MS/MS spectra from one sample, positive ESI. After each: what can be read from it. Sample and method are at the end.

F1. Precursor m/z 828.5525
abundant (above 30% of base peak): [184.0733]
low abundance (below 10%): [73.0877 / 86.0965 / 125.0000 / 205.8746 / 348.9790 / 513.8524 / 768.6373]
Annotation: Lipid: PC 40:9 (C48H78NO8P, [M+H]+).

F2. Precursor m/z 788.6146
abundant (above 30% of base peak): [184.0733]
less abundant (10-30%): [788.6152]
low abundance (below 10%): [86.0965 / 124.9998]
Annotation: Likely formula C44H86NO8P ([M+H]+, ion C44H87NO8P+). Confidence 0.99.

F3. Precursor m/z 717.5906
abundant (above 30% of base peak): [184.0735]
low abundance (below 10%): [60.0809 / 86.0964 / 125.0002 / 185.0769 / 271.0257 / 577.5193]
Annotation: sphingomyelin; SM 35:1;O2; C40H81N2O6P; [M+H]+.

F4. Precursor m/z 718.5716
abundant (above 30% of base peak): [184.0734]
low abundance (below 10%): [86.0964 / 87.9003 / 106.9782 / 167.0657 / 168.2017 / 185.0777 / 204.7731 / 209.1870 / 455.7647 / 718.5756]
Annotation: [M+H]+ of PC O-32:1, C40H80NO7P (rule-based lipid annotation).

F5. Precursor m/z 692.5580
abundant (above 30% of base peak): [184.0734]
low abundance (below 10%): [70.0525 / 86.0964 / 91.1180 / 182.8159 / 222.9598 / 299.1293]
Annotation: Lipid: PC O-30:0 (C38H78NO7P, [M+H]+).

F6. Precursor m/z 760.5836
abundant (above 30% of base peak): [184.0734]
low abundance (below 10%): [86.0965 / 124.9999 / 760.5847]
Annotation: Likely formula C42H82NO8P ([M+H]+, ion C42H83NO8P+). Likely class: Glycerophospholipids. Confidence 0.94.

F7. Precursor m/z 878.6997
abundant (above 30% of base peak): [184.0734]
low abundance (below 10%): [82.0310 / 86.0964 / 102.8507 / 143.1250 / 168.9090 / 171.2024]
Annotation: Lipid: PC O-44:5 (C52H96NO7P, [M+H]+).

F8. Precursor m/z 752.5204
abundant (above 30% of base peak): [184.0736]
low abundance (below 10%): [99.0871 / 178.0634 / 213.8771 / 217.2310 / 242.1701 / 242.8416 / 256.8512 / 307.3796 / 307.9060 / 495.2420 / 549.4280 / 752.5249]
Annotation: [M+H]+ of PC 34:5, C42H74NO8P (rule-based lipid annotation).

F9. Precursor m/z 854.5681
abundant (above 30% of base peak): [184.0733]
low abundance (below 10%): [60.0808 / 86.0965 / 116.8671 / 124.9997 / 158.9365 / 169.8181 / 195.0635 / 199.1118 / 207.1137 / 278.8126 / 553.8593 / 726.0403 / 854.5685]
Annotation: [M+H]+ of PC 42:10, C50H80NO8P (rule-based lipid annotation).

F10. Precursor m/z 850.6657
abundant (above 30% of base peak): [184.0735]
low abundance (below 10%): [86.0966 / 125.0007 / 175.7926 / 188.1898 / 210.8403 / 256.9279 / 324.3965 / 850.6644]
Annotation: ether phosphatidylcholine; PC O-42:5; C50H92NO7P; [M+H]+. Sum composition; the individual chains are not resolved.

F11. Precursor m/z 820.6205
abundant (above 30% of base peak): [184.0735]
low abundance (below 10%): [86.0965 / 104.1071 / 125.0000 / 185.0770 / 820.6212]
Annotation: Lipid: PC O-40:6 (C48H86NO7P, [M+H]+).

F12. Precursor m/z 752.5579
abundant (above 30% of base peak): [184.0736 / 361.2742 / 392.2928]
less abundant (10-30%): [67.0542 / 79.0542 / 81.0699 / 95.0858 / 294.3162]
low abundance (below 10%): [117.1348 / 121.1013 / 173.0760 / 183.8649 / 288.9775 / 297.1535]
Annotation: The ion is C43H79NO7P+. Confidence 0.98.

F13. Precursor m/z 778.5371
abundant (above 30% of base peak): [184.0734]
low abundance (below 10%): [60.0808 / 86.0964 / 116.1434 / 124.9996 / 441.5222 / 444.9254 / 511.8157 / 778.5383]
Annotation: Level 3: PC 36:6 | C44H76NO8P | [M+H]+.

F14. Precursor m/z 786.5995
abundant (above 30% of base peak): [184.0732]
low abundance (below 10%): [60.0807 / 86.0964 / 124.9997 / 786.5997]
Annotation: The ion is C44H85NO8P+. Confidence 1.00.

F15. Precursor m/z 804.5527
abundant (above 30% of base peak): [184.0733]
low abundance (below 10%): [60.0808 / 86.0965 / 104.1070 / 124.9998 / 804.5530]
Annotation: Fragments are those of a phosphatidylcholine. Mass fits PC 38:7, C46H78NO8P, as [M+H]+. Only the total of carbons and double bonds is known.

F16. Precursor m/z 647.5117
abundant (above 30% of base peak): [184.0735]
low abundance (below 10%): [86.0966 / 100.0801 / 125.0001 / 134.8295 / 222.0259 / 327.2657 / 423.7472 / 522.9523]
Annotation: Level 3: SM 30:1;O2 | C35H71N2O6P | [M+H]+. Only the total of carbons and double bonds is known.

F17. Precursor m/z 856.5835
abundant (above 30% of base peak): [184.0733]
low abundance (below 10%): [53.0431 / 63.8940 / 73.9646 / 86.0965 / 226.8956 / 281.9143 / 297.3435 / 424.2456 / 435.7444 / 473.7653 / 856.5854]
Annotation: PC 42:9, C50H82NO8P, [M+H]+; phosphatidylcholine by its class-specific fragments.

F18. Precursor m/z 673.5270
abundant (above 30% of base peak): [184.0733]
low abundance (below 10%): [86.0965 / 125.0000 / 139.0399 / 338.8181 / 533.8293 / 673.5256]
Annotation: sphingomyelin; SM 32:2;O2; C37H73N2O6P; [M+H]+.

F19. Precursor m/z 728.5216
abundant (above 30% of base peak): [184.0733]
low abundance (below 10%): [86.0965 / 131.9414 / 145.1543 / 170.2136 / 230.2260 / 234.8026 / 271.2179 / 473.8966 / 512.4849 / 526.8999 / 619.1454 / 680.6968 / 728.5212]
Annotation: Fragments are those of a phosphatidylcholine. Mass fits PC 32:3, C40H74NO8P, as [M+H]+.

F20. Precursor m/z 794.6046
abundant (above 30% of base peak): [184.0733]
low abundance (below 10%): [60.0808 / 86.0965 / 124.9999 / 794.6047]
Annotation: Likely formula C46H84NO7P ([M+H]+, ion C46H85NO7P+). Confidence 0.96.

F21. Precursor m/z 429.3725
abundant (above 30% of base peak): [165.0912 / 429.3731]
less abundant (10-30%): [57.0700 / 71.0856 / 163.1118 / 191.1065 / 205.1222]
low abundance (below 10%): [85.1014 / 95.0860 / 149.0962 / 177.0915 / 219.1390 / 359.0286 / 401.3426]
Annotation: The ion is C29H49O2+. Likely class: Prenol lipids. Confidence 0.99.

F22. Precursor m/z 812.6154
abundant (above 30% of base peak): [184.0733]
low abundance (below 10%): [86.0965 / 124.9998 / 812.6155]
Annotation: Lipid PC 38:3 (C46H86NO8P, [M+H]+); chains and positions are not fixed. Confidence 0.96.

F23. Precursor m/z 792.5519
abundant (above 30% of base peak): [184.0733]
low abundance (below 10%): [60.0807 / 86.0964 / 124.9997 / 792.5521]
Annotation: Tentative composition C45H79NO8P+.

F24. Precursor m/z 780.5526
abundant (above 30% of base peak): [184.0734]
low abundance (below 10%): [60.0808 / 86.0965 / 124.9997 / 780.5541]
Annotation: Likely formula C44H78NO8P ([M+H]+, ion C44H79NO8P+). Confidence 1.00.

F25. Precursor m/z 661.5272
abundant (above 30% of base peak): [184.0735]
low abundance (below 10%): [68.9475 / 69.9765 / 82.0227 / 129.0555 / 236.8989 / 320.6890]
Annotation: Level 3: SM 31:1;O2 | C36H73N2O6P | [M+H]+. Sum composition; the individual chains are not resolved.

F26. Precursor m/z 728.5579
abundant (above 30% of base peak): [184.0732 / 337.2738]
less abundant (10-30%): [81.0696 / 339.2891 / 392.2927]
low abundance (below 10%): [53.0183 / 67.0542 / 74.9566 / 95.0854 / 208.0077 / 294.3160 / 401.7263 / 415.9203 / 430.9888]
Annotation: The ion is C41H79NO7P+. Confidence 0.99.

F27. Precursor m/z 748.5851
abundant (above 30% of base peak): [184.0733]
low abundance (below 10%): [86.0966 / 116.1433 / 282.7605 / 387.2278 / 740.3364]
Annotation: Fragments are those of a phosphatidylcholine. Mass fits PC 33:0, C41H82NO8P, as [M+H]+. Sum composition; the individual chains are not resolved.

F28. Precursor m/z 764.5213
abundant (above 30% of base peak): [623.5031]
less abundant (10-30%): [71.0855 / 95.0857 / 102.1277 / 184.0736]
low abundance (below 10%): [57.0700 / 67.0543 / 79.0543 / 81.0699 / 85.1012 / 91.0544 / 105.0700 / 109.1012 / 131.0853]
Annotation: The ion is C43H75NO8P+. Confidence 0.99.

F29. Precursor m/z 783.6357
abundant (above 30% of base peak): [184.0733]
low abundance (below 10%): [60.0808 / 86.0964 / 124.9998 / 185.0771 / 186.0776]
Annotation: sphingomyelin; SM 40:3;O2; C45H87N2O6P; [M+H]+.

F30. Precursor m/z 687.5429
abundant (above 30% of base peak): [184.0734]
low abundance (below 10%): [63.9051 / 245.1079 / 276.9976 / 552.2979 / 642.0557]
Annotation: Lipid: SM 33:2;O2 (C38H75N2O6P, [M+H]+).

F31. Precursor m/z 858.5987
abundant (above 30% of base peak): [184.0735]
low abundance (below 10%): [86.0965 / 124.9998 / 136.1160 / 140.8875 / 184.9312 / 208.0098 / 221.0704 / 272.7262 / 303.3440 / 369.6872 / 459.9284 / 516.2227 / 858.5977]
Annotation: phosphatidylcholine; PC 42:8; C50H84NO8P; [M+H]+.

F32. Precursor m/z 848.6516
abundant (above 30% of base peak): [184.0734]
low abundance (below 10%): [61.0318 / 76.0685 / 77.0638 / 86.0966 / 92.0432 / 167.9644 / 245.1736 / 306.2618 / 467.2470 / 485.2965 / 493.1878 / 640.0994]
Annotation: [M+H]+ of PC O-42:6, C50H90NO7P (rule-based lipid annotation).

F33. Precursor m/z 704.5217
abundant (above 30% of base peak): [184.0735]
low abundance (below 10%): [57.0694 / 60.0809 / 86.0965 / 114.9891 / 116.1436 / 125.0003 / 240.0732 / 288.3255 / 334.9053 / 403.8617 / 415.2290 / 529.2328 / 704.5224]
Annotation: phosphatidylcholine; PC 30:1; C38H74NO8P; [M+H]+.
